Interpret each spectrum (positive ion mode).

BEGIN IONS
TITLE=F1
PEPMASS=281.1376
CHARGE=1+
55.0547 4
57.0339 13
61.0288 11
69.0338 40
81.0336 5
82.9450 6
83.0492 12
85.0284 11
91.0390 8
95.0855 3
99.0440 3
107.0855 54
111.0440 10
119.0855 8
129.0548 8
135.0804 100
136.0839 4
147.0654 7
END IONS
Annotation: Peaks explained: 135.0804 C9H11O+, 107.0855 C8H11+. Composition C15H21O5+; not identified further. (p = 1.00). Retention 5.6 min.
Possible structures for C15H22O6 [M+H-H2O]+ (probability): Cc1ccc(C2OC(CO)C(O)C(C(O)CO)O2)cc1C (0.27) | Cc1ccc(C2OCC(O)C(C(O)C(O)CO)O2)cc1C (0.09) | Cc1ccc(C2OCC(O)C(C(O)C(O)CO)O2)c(C)c1 (0.07) | not listed (0.57)

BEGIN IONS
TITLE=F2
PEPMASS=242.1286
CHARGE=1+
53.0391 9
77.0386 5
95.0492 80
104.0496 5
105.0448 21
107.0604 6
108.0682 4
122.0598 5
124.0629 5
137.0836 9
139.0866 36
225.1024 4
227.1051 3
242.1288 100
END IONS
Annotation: Main product ions: 139.0866 C7H11N2O+, 105.0448 C6H5N2+, 95.0492 C6H7O+. Ion C14H16N3O+, likely [M+H]+ of C14H15N3O; structure open. (p = 0.99). Retention 5.6 min.
Possible structures for C14H15N3O [M+H]+ (probability): 2-methoxy-5-methyl-4-phenyldiazenylaniline, COc1cc(N=Nc2ccccc2)c(C)cc1N (0.46) | 5-methoxy-2-methyl-4-phenyldiazenylaniline, COc1cc(N)c(C)cc1N=Nc1ccccc1 (0.09) | 5-methoxy-2-methyl-3-phenyldiazenylaniline, COc1cc(N)c(C)c(N=Nc2ccccc2)c1 (0.04) | not listed (0.41)

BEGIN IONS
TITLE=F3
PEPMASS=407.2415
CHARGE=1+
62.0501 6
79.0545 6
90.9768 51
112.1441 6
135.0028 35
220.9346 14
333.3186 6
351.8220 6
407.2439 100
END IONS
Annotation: Unassigned. Retention 5.7 min.

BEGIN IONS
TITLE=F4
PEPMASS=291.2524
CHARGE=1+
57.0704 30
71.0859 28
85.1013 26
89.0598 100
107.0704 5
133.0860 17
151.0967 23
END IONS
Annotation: Composition C16H35O4+; not identified further. Likely class: Organooxygen compounds. (p = 1.00). Retention 6.4 min.

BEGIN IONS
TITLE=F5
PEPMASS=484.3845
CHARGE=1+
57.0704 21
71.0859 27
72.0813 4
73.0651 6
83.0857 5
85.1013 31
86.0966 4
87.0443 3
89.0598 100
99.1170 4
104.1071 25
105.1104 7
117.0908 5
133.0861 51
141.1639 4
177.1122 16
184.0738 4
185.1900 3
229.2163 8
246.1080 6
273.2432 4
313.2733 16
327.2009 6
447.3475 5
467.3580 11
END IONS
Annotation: Composition C24H54NO8+; not identified further. Likely class: Organooxygen compounds. (p = 1.00). Retention 6.4 min.

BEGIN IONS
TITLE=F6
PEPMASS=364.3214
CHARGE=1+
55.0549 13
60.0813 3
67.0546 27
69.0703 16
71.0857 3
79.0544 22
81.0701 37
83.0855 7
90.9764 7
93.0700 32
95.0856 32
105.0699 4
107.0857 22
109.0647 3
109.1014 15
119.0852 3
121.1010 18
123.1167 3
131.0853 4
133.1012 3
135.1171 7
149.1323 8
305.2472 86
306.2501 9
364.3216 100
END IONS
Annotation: Fragment formulas: 305.2472 C20H33O2+, 93.0700 C7H9+, 81.0701 C6H9+. Ion C23H42NO2+, likely [M]+ of C23H42NO2; structure open. Likely class: Organonitrogen compounds. (p = 0.85). Retention 6.4 min.

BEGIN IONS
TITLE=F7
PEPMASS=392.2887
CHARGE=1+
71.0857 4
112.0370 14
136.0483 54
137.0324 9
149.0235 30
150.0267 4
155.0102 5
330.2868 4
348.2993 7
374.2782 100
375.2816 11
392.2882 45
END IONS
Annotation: Ion C20H39N3NaO3+, likely [M+Na]+ of C20H39N3O3; structure open. (p = 0.96). Retention 6.5 min.

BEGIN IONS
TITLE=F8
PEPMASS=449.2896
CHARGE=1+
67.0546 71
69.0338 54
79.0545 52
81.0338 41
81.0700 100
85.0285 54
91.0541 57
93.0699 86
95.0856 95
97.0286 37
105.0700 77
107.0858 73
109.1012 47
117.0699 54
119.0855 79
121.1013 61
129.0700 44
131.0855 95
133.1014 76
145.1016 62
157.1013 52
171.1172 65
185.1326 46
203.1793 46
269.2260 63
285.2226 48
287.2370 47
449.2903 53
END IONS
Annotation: Composition C26H41O6+; not identified further. (p = 0.99). Retention 6.6 min.

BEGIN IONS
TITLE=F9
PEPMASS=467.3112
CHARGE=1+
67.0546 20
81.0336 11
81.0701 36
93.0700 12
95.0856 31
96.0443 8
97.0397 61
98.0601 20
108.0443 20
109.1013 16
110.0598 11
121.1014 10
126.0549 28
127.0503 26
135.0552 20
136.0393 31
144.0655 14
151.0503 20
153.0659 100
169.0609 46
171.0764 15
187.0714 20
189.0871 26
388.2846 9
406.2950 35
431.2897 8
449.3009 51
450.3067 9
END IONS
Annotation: Ion formula probably C25H43N2O6+. (p = 0.82). Retention 6.8 min.

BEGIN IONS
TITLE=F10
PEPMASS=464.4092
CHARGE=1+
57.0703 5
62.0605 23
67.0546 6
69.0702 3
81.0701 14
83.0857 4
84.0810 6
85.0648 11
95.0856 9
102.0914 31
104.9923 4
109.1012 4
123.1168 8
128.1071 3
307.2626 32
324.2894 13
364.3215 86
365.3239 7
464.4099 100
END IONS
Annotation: Ion C29H54NO3+, likely [M+H]+ of C29H53NO3; structure open. Likely class: Fatty Acyls. (p = 0.82). Retention 6.8 min.
Possible structures for C29H53NO3 [M+H]+ (probability): CCCCCC=CCC=CCCCCCCCC(=O)OCCN1C(C)(C)CC(O)CC1(C)C (in silico) (0.20) | not listed (0.80)

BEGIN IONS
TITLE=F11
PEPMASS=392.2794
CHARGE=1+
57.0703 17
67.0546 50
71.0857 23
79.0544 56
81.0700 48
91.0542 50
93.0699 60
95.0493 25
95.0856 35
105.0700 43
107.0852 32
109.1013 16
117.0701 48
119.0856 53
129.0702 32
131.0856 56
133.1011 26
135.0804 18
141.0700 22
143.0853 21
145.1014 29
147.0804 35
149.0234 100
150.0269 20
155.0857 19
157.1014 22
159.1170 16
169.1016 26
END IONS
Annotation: Composition C23H38NO4+; not identified further. (p = 0.98). Retention 6.9 min.

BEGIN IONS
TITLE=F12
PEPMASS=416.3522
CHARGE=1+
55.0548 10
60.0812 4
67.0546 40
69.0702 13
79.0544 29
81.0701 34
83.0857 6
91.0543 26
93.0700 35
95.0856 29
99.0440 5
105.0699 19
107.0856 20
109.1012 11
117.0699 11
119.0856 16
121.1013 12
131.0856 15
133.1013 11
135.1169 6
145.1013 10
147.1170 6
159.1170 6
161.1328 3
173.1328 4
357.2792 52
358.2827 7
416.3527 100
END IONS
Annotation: Fragment formulas: 357.2792 C24H37O2+, 95.0856 C7H11+, 93.0700 C7H9+, 81.0701 C6H9+, 79.0544 C6H7+, 67.0546 C5H7+. Ion C27H46NO2+, likely [M]+ of C27H46NO2; structure open. (p = 0.87). Retention 6.9 min.

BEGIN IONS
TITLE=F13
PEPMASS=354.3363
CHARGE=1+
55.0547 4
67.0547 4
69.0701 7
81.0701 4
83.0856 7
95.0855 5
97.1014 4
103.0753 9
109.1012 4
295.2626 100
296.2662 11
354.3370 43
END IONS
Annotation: Ion C22H44NO2+, likely [M]+ of C22H44NO2; structure open. (p = 0.94). Retention 6.9 min.

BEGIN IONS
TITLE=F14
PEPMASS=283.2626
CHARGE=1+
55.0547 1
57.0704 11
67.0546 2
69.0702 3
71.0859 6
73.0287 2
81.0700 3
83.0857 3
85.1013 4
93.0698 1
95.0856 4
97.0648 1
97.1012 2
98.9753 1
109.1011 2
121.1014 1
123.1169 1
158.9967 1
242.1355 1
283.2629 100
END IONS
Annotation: Composition C18H35O2+; not identified further. (p = 1.00). Retention 7.0 min.

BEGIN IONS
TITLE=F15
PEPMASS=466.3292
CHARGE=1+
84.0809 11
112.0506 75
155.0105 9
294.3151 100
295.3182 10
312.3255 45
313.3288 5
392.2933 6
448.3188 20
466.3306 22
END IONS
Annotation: Ion C23H49NO6P+, likely [M+H]+ of C23H48NO6P; structure open. Likely class: Glycerophospholipids. (p = 0.92). Retention 7.0 min.
Possible structures for C23H48NO6P [M+H]+ (probability): CCCCCCCCC=CCCCCCCCCNCCOP(=O)(O)OCC(O)CO (in silico) (0.15) | not listed (0.85)

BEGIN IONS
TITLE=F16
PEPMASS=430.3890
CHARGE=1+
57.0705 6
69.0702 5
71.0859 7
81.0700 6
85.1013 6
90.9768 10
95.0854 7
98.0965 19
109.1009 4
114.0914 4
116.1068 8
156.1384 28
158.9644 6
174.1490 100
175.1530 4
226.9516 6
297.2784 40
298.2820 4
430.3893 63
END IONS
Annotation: Ion C25H52NO4+, likely [M+H]+ of C25H51NO4; structure open. Likely class: Fatty Acyls. (p = 0.96). Retention 7.1 min.
Possible structures for C25H51NO4 [M+H]+ (probability): CCCCCCCCCCCCCCCC(=O)OC(C)CN(CC(C)O)CC(C)O (in silico) (0.19) | not listed (0.81)

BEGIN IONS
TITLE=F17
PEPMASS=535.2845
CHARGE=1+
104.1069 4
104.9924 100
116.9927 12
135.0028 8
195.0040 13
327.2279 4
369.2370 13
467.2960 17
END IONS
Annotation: No annotation. Retention 7.1 min.

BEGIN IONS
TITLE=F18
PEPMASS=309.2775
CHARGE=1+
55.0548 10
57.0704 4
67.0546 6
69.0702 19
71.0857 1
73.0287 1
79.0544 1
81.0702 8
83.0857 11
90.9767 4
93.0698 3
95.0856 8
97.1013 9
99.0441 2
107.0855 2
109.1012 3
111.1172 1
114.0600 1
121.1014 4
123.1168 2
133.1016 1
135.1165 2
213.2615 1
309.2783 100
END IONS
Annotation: Composition C20H37O2+; not identified further. (p = 1.00). Retention 7.2 min.

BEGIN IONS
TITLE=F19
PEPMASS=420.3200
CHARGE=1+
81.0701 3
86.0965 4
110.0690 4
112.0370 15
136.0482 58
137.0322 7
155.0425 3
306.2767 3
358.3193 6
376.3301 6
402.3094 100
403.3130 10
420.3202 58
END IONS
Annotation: Ion C22H43N3NaO3+, likely [M+Na]+ of C22H43N3O3; structure open. Likely class: Carboxylic acids and derivatives. This ion alone may not settle the call. (p = 0.91). Retention 7.2 min.

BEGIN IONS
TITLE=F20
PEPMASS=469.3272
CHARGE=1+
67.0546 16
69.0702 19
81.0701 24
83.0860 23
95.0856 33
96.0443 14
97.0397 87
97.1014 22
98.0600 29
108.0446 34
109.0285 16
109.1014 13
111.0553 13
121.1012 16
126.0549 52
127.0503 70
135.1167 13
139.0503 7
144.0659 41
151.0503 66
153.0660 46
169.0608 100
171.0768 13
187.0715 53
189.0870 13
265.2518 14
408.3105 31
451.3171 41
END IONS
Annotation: Fragments: 169.0608 C7H9N2O3+, 97.0397 C4H5N2O+. Composition C25H45N2O6+; not identified further. (p = 0.94). Retention 7.2 min.
Possible structures for C25H44N2O6 [M+H]+ (probability): CCCCCCCCC=CCCCCCCCC(=O)OCC1OC2NC(=O)NC2C(O)C1O (in silico) (0.11) | not listed (0.89)

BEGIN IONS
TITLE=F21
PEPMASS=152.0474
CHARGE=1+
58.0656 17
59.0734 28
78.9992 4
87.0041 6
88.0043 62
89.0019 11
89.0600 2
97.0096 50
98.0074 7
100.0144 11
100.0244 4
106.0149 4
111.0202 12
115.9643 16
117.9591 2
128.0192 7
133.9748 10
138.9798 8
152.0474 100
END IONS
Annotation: Not annotated. Retention 7.4 min.

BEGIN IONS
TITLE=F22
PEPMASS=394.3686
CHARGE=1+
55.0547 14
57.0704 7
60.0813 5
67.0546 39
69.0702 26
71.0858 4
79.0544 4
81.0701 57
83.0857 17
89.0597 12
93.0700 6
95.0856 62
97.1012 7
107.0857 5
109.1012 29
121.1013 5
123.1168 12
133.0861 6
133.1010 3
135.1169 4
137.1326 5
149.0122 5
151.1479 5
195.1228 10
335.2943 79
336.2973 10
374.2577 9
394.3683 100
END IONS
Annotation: Ion C25H48NO2+, likely [M]+ of C25H48NO2; structure open. (p = 0.92). Retention 7.4 min.
